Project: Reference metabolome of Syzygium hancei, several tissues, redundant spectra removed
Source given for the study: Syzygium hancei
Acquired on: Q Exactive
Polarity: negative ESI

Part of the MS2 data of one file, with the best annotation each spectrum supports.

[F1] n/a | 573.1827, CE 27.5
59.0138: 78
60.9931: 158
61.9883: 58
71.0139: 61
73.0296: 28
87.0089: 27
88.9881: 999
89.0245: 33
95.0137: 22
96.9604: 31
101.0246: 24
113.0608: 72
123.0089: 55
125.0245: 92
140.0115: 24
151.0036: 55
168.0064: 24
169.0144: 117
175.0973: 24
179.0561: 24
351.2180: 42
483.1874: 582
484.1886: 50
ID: Ion formula probably C25H33O15-.
Assigned peaks: 59.0138 C2H3O2-; 60.9931 CHO3-; 71.0139 C3H3O2-; 88.9881 C2HO4-; 113.0608 C6H9O2-; 125.0245 C6H5O3-; 169.0144 C7H5O5-; 483.1874 C23H31O11-

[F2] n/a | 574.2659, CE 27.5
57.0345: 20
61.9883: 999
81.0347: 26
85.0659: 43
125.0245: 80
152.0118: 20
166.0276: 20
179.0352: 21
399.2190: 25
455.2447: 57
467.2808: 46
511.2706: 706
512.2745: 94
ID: Ion formula probably C30H40NO10-.
Assigned peaks: 85.0659 C5H9O-; 125.0245 C6H5O3-; 455.2447 C27H35O6-; 467.2808 C29H39O5-

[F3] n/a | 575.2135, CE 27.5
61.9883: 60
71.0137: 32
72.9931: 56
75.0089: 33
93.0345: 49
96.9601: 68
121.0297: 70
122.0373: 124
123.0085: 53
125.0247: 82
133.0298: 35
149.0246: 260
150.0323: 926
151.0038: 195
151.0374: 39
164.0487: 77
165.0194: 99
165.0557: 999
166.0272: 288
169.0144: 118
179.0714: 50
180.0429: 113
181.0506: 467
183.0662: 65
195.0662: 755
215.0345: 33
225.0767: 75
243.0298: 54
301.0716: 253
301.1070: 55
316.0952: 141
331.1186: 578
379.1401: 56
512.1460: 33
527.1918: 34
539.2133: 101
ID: C29H35O12- fits the precursor and fragments; [M-H]- of C29H36O12. Structure not assigned.
Assigned peaks: 72.9931 C2HO3-; 93.0345 C6H5O-; 121.0297 C7H5O2-; 122.0373 C7H6O2-•; 125.0247 C6H5O3-; 149.0246 C8H5O3-; 150.0323 C8H6O3-•; 165.0194 C8H5O4-; 165.0557 C9H9O3-; 166.0272 C8H6O4-•; 169.0144 C7H5O5-; 179.0714 C10H11O3-; 180.0429 C9H8O4-•; 181.0506 C9H9O4-; 183.0662 C9H11O4-; 195.0662 C10H11O4-; 225.0767 C11H13O5-; 243.0298 C13H7O5-; 301.0716 C16H13O6-; 316.0952 C17H16O6-•; 331.1186 C18H19O6-; 379.1401 C19H23O8-

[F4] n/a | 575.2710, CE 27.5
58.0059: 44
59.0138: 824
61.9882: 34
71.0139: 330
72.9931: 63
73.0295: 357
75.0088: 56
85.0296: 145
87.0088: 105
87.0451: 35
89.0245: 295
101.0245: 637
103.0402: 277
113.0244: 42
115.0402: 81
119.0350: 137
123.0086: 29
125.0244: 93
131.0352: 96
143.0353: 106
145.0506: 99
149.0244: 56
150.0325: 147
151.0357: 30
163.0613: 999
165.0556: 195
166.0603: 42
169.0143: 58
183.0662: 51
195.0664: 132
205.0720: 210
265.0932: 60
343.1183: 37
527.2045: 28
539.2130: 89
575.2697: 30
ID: Composition C27H43O13-; not identified further.
Assigned peaks: 59.0138 C2H3O2-; 71.0139 C3H3O2-; 72.9931 C2HO3-; 73.0295 C3H5O2-; 75.0088 C2H3O3-; 85.0296 C4H5O2-; 87.0088 C3H3O3-; 89.0245 C3H5O3-; 101.0245 C4H5O3-; 103.0402 C4H7O3-; 113.0244 C5H5O3-; 115.0402 C5H7O3-; 119.0350 C4H7O4-; 125.0244 C6H5O3-; 131.0352 C5H7O4-; 143.0353 C6H7O4-; 145.0506 C6H9O4-; 149.0244 C8H5O3-; 150.0325 C8H6O3-•; 163.0613 C6H11O5-; 165.0556 C9H9O3-; 169.0143 C7H5O5-; 183.0662 C9H11O4-; 195.0664 C10H11O4-; 205.0720 C8H13O6-; 265.0932 C10H17O8-; 575.2697 C27H43O13- (precursor)

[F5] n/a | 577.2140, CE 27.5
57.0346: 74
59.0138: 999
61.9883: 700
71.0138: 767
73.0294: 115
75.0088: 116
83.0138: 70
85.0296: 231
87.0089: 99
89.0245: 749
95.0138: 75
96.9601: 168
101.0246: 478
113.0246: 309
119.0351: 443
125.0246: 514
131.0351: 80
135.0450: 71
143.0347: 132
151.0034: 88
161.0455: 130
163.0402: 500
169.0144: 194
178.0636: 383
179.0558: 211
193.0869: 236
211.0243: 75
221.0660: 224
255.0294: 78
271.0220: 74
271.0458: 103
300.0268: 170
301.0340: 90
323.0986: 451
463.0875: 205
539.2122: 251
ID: Composition C25H37O15-; not identified further.
Assigned peaks: 57.0346 C3H5O-; 59.0138 C2H3O2-; 71.0138 C3H3O2-; 73.0294 C3H5O2-; 75.0088 C2H3O3-; 83.0138 C4H3O2-; 85.0296 C4H5O2-; 87.0089 C3H3O3-; 89.0245 C3H5O3-; 95.0138 C5H3O2-; 101.0246 C4H5O3-; 113.0246 C5H5O3-; 119.0351 C4H7O4-; 125.0246 C6H5O3-; 131.0351 C5H7O4-; 135.0450 C8H7O2-; 143.0347 C6H7O4-; 161.0455 C6H9O5-; 163.0402 C9H7O3-; 169.0144 C7H5O5-; 178.0636 C10H10O3-•; 179.0558 C6H11O6-; 193.0869 C11H13O3-; 211.0243 C9H7O6-; 271.0458 C11H11O8-; 323.0986 C12H19O10-
